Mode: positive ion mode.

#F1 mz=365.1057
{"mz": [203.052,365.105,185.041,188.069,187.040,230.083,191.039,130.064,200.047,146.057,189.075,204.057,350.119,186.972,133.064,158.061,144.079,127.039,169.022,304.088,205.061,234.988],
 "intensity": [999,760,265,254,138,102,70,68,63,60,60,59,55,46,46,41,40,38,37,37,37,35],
 "label": ["C6H12NaO6+","C12H22NaO11+ (precursor)","C6H10NaO5+","","","","","","","","","","","C2H3O10+","C9H9O+","","","","","","",""]}
Identity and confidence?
The ion is C12H22NaO11+. Retention 28 s.

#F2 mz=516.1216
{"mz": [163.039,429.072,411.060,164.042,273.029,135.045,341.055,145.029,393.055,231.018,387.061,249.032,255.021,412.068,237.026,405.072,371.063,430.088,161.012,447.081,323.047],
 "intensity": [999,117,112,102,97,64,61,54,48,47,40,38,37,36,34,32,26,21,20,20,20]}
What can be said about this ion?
C17H25F2N3O11P+ fits the precursor and fragments; [M+H]+ of C17H24F2N3O11P. Structure not assigned. Retention 128 s.

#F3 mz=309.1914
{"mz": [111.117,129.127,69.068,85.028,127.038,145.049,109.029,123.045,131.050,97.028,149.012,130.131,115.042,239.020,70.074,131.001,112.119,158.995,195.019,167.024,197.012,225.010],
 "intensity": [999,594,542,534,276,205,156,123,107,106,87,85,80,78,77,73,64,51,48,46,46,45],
 "label": ["C8H15+","C8H17O+","","C4H5O2+","C6H7O3+","C6H9O4+","C6H5O2+","","","C5H5O2+","","","","","","","","","","","",""]}
Annotation?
C14H29O7+; most likely C14H28O7 as [M+H]+. No structure assigned. Retention 194 s.

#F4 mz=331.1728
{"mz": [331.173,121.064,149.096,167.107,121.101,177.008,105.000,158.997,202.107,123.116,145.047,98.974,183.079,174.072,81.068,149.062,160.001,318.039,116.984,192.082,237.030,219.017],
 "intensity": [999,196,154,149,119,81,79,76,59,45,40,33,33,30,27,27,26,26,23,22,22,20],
 "label": ["C14H28NaO7+ (precursor)","C8H9O+","C10H13O+","C10H15O2+","C9H13+","","","","","C9H15+","C4H10NaO4+","","","","","","","","","","",""]}
Best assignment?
C14H28NaO7+; most likely C14H28O7 as [M+Na]+. No structure assigned. Another ion of the same compound would help confirm this. Retention 197 s.

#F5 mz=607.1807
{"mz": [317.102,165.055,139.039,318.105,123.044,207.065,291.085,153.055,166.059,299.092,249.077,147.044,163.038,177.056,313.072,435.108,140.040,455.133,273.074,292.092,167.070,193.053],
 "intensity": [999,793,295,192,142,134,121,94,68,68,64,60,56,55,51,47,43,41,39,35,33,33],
 "label": ["C17H17O6+","C9H9O3+","C7H7O3+","","C7H7O2+","C11H11O4+","C15H15O6+","C8H9O3+","","C17H15O5+","","C9H7O2+","C9H7O3+","","","C24H19O8+","","C24H23O9+","","","",""]}
What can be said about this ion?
C32H31O12+; most likely C32H30O12 as [M+H]+. No structure assigned. Retention 227 s.
Chance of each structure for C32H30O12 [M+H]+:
  CC(c1c(O)cc(O)c2c1OC(c1ccc(O)c(O)c1)C(O)C2)c1c(O)cc(O)c2c1OC(c1ccc(O)c(O)c1)C(O)C2 (32%)
  CC(c1c(O)cc2c(c1O)CC(O)C(c1ccc(O)c(O)c1)O2)c1c(O)cc(O)c2c1OC(c1ccc(O)c(O)c1)C(O)C2 (15%)
  CCc1c(O)cc(O)c2c1OC(c1ccc(O)c(O)c1)C(O)C2c1c(O)cc(O)c2c1OC(c1ccc(O)c(O)c1)C(O)C2 (13%)
  Cc1c(O)c(Cc2c(O)cc(O)c3c2OC(c2ccc(O)c(O)c2)C(O)C3)c(O)c2c1OC(c1ccc(O)c(O)c1)C(O)C2 (4%)
  other (36%)

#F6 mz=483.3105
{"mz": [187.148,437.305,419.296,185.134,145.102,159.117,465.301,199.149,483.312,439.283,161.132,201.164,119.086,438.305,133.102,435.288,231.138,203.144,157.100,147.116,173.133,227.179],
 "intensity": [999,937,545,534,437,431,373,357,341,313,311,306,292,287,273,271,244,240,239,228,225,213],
 "label": ["C14H19+","C29H41O3+ (CH2O2 lost)","","","C11H13+","C12H15+","C30H41O4+ (H2O lost)","C15H19+","C30H43O5+ (precursor)","C28H39O4+ (C2H4O lost)","C12H17+","C15H21+","C9H11+","","C10H13+","C29H39O3+ (CH4O2 lost)","C15H19O2+","","C12H13+","C11H15+","C13H17+","C17H23+"]}
Annotation?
The ion is C30H43O5+. Retention 255 s.

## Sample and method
Source: Malus domestica
Mass spectrometer: maXis
Method: maXis Impact HD, C18, positive
Extract: ethanol-water (9:1)
Strain: Granny
Material: apple cider
Keywords: apple cider
Accession: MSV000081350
